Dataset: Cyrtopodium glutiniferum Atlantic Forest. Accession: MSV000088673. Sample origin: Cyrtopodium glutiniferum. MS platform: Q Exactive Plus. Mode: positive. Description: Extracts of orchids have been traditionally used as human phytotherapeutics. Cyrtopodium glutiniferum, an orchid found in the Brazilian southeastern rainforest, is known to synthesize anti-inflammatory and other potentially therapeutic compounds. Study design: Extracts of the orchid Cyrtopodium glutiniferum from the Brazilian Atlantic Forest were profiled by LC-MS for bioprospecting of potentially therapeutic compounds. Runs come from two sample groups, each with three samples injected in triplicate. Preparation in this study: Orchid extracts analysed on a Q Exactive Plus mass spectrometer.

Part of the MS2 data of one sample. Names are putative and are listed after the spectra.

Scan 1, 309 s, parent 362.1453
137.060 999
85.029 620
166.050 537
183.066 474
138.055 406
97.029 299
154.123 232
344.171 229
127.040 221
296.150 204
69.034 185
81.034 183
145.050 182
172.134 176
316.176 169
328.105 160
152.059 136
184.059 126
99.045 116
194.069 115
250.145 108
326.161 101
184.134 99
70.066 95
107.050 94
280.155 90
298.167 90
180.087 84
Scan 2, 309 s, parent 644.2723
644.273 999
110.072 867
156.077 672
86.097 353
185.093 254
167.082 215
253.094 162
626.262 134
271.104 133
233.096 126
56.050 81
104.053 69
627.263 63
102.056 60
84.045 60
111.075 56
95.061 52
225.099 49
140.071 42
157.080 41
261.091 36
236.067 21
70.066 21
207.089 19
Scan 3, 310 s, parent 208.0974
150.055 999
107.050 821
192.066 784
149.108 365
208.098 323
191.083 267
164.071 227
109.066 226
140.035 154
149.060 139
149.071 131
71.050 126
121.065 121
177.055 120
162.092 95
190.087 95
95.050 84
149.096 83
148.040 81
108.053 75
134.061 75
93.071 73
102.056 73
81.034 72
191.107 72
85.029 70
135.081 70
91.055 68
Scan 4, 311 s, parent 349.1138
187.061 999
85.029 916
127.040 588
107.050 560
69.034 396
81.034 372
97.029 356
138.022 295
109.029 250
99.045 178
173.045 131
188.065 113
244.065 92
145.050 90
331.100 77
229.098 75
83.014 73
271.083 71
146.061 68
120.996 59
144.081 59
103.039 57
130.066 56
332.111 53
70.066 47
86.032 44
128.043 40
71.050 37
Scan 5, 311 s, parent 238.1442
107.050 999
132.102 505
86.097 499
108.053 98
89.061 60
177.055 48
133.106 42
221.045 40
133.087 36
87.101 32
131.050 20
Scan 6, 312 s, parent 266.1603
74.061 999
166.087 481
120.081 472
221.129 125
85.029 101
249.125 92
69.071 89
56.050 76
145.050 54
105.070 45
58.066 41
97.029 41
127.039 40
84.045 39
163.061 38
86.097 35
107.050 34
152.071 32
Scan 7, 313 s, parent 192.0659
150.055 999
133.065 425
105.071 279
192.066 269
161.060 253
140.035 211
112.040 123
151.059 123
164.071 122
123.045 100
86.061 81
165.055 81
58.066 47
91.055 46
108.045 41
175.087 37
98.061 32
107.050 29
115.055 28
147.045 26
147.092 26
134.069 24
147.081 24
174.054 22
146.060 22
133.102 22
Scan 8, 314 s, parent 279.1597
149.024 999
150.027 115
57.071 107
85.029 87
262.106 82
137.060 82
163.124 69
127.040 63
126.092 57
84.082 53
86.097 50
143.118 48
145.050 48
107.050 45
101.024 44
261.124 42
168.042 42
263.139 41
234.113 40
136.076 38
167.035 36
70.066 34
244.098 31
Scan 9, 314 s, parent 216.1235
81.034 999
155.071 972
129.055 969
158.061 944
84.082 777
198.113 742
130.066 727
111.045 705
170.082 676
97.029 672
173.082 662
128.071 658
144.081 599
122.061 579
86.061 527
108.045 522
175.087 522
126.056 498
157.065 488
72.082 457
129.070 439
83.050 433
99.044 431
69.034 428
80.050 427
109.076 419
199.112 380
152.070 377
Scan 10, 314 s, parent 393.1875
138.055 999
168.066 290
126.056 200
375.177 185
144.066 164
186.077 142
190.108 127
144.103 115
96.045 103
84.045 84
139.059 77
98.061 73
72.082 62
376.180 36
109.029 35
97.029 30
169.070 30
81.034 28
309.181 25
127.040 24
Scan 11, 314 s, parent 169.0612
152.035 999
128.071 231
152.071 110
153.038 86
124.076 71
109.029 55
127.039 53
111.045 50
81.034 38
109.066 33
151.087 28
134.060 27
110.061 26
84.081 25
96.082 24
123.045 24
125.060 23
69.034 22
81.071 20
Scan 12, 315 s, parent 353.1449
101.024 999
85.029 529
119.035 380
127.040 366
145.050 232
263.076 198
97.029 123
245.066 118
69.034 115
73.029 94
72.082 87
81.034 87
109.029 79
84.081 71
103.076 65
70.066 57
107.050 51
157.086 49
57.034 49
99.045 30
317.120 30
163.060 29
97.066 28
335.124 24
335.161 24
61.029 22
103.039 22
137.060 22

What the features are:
1 (362.1453): Ion formula C15H24NO9+; adduct and structure open.
Peak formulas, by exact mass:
- 328.105 C14H18NO8+ (loss of CH6O)
- 250.145 C14H20NO3+
- 184.134 C10H18NO2+
- 183.066 C9H11O4+
- 180.087 C6H14NO5+
- 172.134 C9H18NO2+
- 166.050 C8H8NO3+
- 154.123 C9H16NO+
- 145.050 C6H9O4+
- 137.060 C8H9O2+
- 127.040 C6H7O3+
- 107.050 C7H7O+
- 99.045 C5H7O2+
- 97.029 C5H5O2+
- 85.029 C4H5O2+
- 81.034 C5H5O+
- 69.034 C4H5O+
2 (644.2723): Ion C26H42N7O10S+, likely [M+H]+ of C26H41N7O10S; structure open. Likely class: Carboxylic acids and derivatives.
Peak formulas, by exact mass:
- 644.273 C26H42N7O10S+ (precursor)
- 626.262 C26H40N7O9S+ (loss of H2O)
- 225.099 C9H13N4O3+
- 185.093 C8H13N2O3+
- 167.082 C8H11N2O2+
- 156.077 C6H10N3O2+
- 140.071 C7H10NO2+
- 110.072 C5H8N3+
- 104.053 C4H10NS+
- 102.056 C4H8NO2+
- 95.061 C5H7N2+
- 86.097 C5H12N+
- 84.045 C4H6NO+
- 56.050 C3H6N+
3 (208.0974): Ion formula C11H14NO3+; adduct and structure open.
Peak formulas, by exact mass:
- 208.098 C11H14NO3+ (precursor)
- 192.066 C10H10NO3+ (loss of CH4)
- 190.087 C11H12NO2+ (loss of H2O)
- 177.055 C10H9O3+ (loss of CH5N)
- 164.071 C9H10NO2+ (loss of C2H4O)
- 162.092 C10H12NO+ (loss of CH2O2)
- 150.055 C8H8NO2+ (loss of C3H6O)
- 149.096 C10H13O+ (loss of CHNO2)
- 149.060 C9H9O2+ (loss of C2H5NO)
- 148.040 C8H6NO2+ (loss of C3H8O)
- 140.035 C6H6NO3+ (loss of C5H8)
- 135.081 C9H11O+ (loss of C2H3NO2)
- 134.061 C8H8NO+ (loss of C3H6O2)
- 121.065 C8H9O+ (loss of C3H5NO2)
- 109.066 C7H9O+ (loss of C4H5NO2)
- 107.050 C7H7O+
- 102.056 C4H8NO2+
- 95.050 C6H7O+
- 93.071 C7H9+
- 91.055 C7H7+
- 85.029 C4H5O2+
- 81.034 C5H5O+
- 71.050 C4H7O+
4 (349.1138): Ion formula C14H21O10+; adduct and structure open.
Peak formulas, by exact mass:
- 271.083 C12H15O7+ (loss of C2H6O3)
- 187.061 C8H11O5+
- 173.045 C7H9O5+
- 145.050 C6H9O4+
- 127.040 C6H7O3+
- 109.029 C6H5O2+
- 107.050 C7H7O+
- 103.039 C4H7O3+
- 99.045 C5H7O2+
- 97.029 C5H5O2+
- 85.029 C4H5O2+
- 83.014 C4H3O2+
- 81.034 C5H5O+
- 69.034 C4H5O+
5 (238.1442): Ion C13H20NO3+, likely [M+H]+ of C13H19NO3; structure open. Likely class: Carboxylic acids and derivatives.
Peak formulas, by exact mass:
- 132.102 C6H14NO2+
- 107.050 C7H7O+
- 86.097 C5H12N+
6 (266.1603): Ion formula C11H24NO6+; adduct and structure open.
Peak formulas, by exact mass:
- 166.087 C9H12NO2+
- 145.050 C6H9O4+
- 127.039 C6H7O3+
- 105.070 C8H9+
- 97.029 C5H5O2+
- 85.029 C4H5O2+
- 69.071 C5H9+
7 (192.0659): Ion formula C10H10NO3+; adduct and structure open.
Peak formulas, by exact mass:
- 192.066 C10H10NO3+ (precursor)
- 165.055 C9H9O3+ (loss of HCN)
- 164.071 C9H10NO2+ (loss of CO)
- 150.055 C8H8NO2+ (loss of C2H2O)
- 140.035 C6H6NO3+ (loss of C4H4)
- 133.065 C9H9O+ (loss of CHNO2)
- 123.045 C7H7O2+ (loss of C3H3NO)
- 112.040 C5H6NO2+ (loss of C5H4O)
- 108.045 C6H6NO+ (loss of C4H4O2)
- 105.071 C8H9+ (loss of C2HNO3)
- 91.055 C7H7+
8 (279.1597): Ion C16H23O4+, likely [M+H]+ of C16H22O4; structure open. Likely class: Benzene and substituted derivatives.
Peak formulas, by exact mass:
- 149.024 C8H5O3+
- 145.050 C6H9O4+
- 137.060 C8H9O2+
- 127.040 C6H7O3+
- 107.050 C7H7O+
- 101.024 C4H5O3+
- 85.029 C4H5O2+
- 57.071 C4H9+
Candidates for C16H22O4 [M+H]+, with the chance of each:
- Octyl hydrogen phthalate, CCCCCCCCOC(=O)c1ccccc1C(=O)O (10%)
- Diisobutyl phthalate, CC(C)COC(=O)c1ccccc1C(=O)OCC(C)C (5%)
- Dibutyl phthalate, CCCCOC(=O)c1ccccc1C(=O)OCCCC (5%)
- none of these (80%)
9 (216.1235): Ion formula C10H18NO4+; adduct and structure open.
Peak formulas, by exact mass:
- 198.113 C10H16NO3+ (loss of H2O)
- 173.082 C8H13O4+ (loss of C2H5N)
- 170.082 C8H12NO3+ (loss of C2H6O)
- 155.071 C8H11O3+ (loss of C2H7NO)
- 144.081 C10H10N+ (loss of H8O4)
- 130.066 C9H8N+ (loss of CH10O4)
- 129.055 C6H9O3+ (loss of C4H9NO)
- 128.071 C6H10NO2+ (loss of C4H8O2)
- 126.056 C6H8NO2+ (loss of C4H10O2)
- 122.061 C7H8NO+ (loss of C3H10O3)
- 111.045 C6H7O2+
- 108.045 C6H6NO+
- 99.044 C5H7O2+
- 97.029 C5H5O2+
- 86.061 C4H8NO+
- 84.082 C5H10N+
- 83.050 C5H7O+
- 81.034 C5H5O+
- 80.050 C5H6N+
- 72.082 C4H10N+
- 69.034 C4H5O+
10 (393.1875): Ion C16H29N2O9+, likely [M+H]+ of C16H28N2O9; structure open.
Peak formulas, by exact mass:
- 375.177 C16H27N2O8+ (loss of H2O)
- 190.108 C8H16NO4+
- 186.077 C8H12NO4+
- 168.066 C8H10NO3+
- 144.103 C7H14NO2+
- 144.066 C6H10NO3+
- 138.055 C7H8NO2+
- 126.056 C6H8NO2+
- 98.061 C5H8NO+
- 96.045 C5H6NO+
- 84.045 C4H6NO+
- 72.082 C4H10N+
Candidates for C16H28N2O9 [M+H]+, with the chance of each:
- CC(=O)NC1C(O)OC(CO)C(O)C1OC(C)C(=O)NC(C(=O)O)C(C)C (in silico) (10%)
- CC(=O)NC(C=O)C(OC(C)C(=O)NC(C(=O)O)C(C)C)C(O)C(O)CO (in silico) (3%)
- none of these (87%)
11 (169.0612): Ion formula C7H9N2O3+; adduct and structure open.
Peak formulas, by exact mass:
- 152.035 C7H6NO3+ (loss of NH3)
- 127.039 C6H7O3+ (loss of CH2N2)
- 111.045 C6H7O2+ (loss of CH2N2O)
- 109.029 C6H5O2+ (loss of CH4N2O)
12 (353.1449): Ion C14H25O10+, likely [M+H]+ of C14H24O10; structure open. Likely class: Saccharolipids.
Peak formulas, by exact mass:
- 157.086 C8H13O3+
- 145.050 C6H9O4+
- 127.040 C6H7O3+
- 119.035 C4H7O4+
- 109.029 C6H5O2+
- 107.050 C7H7O+
- 103.076 C5H11O2+
- 101.024 C4H5O3+
- 97.029 C5H5O2+
- 85.029 C4H5O2+
- 81.034 C5H5O+
- 73.029 C3H5O2+
- 69.034 C4H5O+
- 57.034 C3H5O+
